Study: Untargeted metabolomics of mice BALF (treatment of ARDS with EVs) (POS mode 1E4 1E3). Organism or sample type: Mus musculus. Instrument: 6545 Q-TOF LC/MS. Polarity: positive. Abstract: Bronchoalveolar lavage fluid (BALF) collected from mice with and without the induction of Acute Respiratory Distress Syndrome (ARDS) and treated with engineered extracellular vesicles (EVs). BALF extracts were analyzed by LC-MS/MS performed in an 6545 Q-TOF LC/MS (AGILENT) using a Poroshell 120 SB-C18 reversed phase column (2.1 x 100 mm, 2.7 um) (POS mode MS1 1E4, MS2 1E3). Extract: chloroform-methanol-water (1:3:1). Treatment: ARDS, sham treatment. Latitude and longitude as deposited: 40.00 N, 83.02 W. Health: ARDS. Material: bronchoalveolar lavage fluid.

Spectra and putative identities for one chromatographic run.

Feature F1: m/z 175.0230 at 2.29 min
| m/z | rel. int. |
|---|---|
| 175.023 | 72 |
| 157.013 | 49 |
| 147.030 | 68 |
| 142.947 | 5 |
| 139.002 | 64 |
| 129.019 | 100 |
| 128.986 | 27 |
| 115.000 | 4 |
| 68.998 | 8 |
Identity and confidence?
Ion formula C6H7O6+; adduct and structure open. (p = 1.00).
Peak assignments: 68.998 C3HO2+ (C3H6O4 lost); 129.019 C5H5O4+ (CH2O2 lost); 147.030 C5H7O5+ (CO lost); 157.013 C6H5O5+ (H2O lost); 175.023 C6H7O6+ precursor

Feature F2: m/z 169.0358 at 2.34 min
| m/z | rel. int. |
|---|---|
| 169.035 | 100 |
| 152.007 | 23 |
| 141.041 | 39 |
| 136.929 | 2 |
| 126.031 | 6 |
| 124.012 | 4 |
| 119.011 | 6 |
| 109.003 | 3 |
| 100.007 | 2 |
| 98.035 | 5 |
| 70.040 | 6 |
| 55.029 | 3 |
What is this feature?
Putatively Uric acid (C5H4N4O3, [M+H]+): O=c1[nH]c(=O)c2[nH]c(=O)[nH]c2[nH]1.
Peak assignments: 98.035 C3H4N3O+ (C2HNO2 lost); 141.041 C4H5N4O2+ (CO lost); 169.035 C5H5N4O3+ precursor

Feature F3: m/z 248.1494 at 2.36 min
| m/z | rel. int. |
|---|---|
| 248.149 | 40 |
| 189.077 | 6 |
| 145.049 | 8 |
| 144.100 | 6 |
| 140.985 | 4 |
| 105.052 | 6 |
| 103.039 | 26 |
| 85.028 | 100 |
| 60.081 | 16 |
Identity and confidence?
[M+H]+ of CAR 4:0;O, C11H21NO5; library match, given at the level the spectrum supports. (acylcarnitine).
Peak assignments: 60.081 C3H10N+ (C8H12O5 lost); 85.028 C4H5O2+ (C7H17NO3 lost); 103.039 C4H7O3+ (C7H15NO2 lost); 189.077 C8H13O5+ (C3H9N lost); 248.149 C11H22NO5+ precursor

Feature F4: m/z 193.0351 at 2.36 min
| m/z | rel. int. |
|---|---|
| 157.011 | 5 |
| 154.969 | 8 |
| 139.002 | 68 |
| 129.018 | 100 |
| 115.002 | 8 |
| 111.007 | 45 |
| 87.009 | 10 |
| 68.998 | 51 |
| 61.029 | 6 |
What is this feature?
[M+H]+, C6H8O7, O=C(O)CC(O)(CC(=O)O)C(=O)O, Citric acid [level 2].
Peak assignments: 68.998 C3HO2+ (C3H8O5 lost); 87.009 C3H3O3+ (C3H6O4 lost); 111.007 C5H3O3+ (CH6O4 lost); 115.002 C4H3O4+ (C2H6O3 lost); 129.018 C5H5O4+ (CH2O2 + H2O lost)

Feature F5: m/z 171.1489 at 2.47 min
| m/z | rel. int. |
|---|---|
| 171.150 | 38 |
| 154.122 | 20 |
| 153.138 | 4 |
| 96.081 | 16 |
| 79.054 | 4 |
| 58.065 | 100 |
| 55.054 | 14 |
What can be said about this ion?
Likely formula C9H18N2O ([M+H]+, ion C9H19N2O+). (p = 0.97).
Peak assignments: 55.054 C4H7+ (C5H12N2O lost); 58.065 C3H8N+ (C6H11NO lost); 79.054 C6H7+ (C3H12N2O lost); 96.081 C6H10N+ (C3H9NO lost); 153.138 C9H17N2+ (H2O lost); 154.122 C9H16NO+ (NH3 lost); 171.150 C9H19N2O+ precursor
Candidates for C9H18N2O [M+H]+, with the chance of each: CC1(C)CC(=NO)CC(C)(C)N1 (38%); none of these (62%)

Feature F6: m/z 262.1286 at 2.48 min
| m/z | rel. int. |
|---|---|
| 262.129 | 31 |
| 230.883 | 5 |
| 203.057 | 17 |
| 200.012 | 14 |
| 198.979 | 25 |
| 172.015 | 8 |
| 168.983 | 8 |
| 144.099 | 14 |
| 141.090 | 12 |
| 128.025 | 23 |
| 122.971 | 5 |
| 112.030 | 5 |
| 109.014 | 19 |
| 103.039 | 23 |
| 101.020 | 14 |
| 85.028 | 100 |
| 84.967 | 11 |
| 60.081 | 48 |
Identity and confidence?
Lipid: CAR 4:1;O2 (C11H19NO6, [M+H]+).
Peak assignments: 60.081 C3H10N+; 85.028 C4H5O2+ (C7H15NO4 lost); 103.039 C4H7O3+ (C7H13NO3 lost); 109.014 C2H5O5+ (C9H15NO lost); 141.090 C8H13O2+ (C3H7NO4 lost); 262.129 C11H20NO6+ precursor

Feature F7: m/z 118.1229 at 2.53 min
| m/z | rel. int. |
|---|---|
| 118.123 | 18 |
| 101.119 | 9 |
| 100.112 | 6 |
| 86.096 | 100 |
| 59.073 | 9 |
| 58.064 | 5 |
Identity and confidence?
Ion formula C6H16NO+; adduct and structure open. (p = 1.00).
Peak assignments: 86.096 C5H12N+ (CH4O lost); 100.112 C6H14N+ (H2O lost); 118.123 C6H16NO+ precursor
Candidates for C6H15NO [M+H]+, with the chance of each: N,N-diethylethanamine oxide, CC[N+]([O-])(CC)CC (11%); none of these (89%)

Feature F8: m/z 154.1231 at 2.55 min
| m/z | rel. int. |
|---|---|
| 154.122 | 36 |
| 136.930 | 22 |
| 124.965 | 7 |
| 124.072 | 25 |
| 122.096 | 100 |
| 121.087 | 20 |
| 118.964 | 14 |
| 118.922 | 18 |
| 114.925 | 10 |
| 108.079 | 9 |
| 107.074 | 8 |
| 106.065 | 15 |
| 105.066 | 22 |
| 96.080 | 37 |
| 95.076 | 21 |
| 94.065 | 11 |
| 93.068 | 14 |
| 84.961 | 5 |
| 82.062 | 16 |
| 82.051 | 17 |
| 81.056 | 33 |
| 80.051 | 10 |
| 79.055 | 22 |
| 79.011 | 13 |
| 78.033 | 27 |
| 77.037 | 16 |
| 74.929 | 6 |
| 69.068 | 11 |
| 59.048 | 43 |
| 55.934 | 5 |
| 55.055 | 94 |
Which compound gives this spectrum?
Ion formula C9H16NO+; adduct and structure open. (p = 0.99).
Peak assignments: 55.055 C4H7+ (C5H9NO lost); 78.033 C5H4N+ (C4H12O lost); 79.055 C6H7+ (C3H9NO lost); 94.065 C6H8N+ (C3H8O lost); 96.080 C6H10N+ (C3H6O lost); 106.065 C7H8N+ (C2H8O lost); 122.096 C8H12N+ (CH4O lost); 154.122 C9H16NO+ precursor
Candidates for C9H15NO [M+H]+, with the chance of each: Pseudopelletierine, CN1C2CCCC1CC(=O)C2 (10%); supinidine methyl ether, COCC1=CCN2CCCC12 (8%); N-methoxy-3,5-dimethylcyclohex-2-en-1-imine, CON=C1C=C(C)CC(C)C1 (6%); none of these (76%)

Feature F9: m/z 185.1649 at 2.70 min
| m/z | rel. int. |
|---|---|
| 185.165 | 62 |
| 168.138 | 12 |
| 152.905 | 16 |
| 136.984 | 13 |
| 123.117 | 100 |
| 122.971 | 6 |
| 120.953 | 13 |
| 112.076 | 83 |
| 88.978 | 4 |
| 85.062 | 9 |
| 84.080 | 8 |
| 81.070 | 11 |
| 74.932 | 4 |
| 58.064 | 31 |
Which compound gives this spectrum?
Ion formula C10H21N2O+; adduct and structure open. (p = 1.00).
Peak assignments: 58.064 C3H8N+ (C7H13NO lost); 81.070 C6H9+ (C4H12N2O lost); 84.080 C5H10N+ (C5H11NO lost); 112.076 C6H10NO+ (C4H11N lost); 123.117 C9H15+ (CH6N2O lost); 168.138 C10H18NO+ (NH3 lost); 185.165 C10H21N2O+ precursor

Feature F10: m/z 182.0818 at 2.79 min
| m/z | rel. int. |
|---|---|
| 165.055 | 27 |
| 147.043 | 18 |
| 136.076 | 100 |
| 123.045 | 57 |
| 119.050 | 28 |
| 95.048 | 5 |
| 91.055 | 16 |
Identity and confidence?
Ion formula C9H12NO3+; adduct and structure open. Likely class: Carboxylic acids and derivatives. (p = 1.00).
Peak assignments: 91.055 C7H7+ (C2H5NO3 lost); 119.050 C8H7O+ (CH5NO2 lost); 123.045 C7H7O2+ (C2H5NO lost); 136.076 C8H10NO+ (CH2O2 lost); 165.055 C9H9O3+ (NH3 lost)

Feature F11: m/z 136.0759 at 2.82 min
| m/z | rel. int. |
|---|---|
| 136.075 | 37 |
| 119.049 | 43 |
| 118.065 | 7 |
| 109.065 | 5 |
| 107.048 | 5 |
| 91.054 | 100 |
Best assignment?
Ion formula C8H10NO+; adduct and structure open. Possibly formed in the source. (p = 1.00).
Peak assignments: 91.054 C7H7+ (CH3NO lost); 107.048 C7H7O+ (CH3N lost); 109.065 C7H9O+ (HCN lost); 118.065 C8H8N+ (H2O lost); 119.049 C8H7O+ (NH3 lost); 136.075 C8H10NO+ precursor

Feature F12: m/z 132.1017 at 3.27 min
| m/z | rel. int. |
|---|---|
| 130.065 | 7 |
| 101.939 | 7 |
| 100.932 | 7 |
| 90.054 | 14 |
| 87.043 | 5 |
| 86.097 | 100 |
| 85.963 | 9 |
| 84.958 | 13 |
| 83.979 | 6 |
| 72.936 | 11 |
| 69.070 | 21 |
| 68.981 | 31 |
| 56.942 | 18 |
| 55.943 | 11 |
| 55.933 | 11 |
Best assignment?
Likely formula C6H13NO2 ([M+H]+, ion C6H14NO2+). Likely class: Carboxylic acids and derivatives. (p = 0.92).
Peak assignments: 69.070 C5H9+ (CH5NO2 lost); 86.097 C5H12N+ (CH2O2 lost)
Candidates for C6H13NO2 [M+H]+, with the chance of each: Leucine, CC(C)CC(N)C(=O)O (19%); Isoleucine, CCC(C)C(N)C(=O)O (7%); Norleucine, CCCCC(N)C(=O)O (4%); none of these (70%)
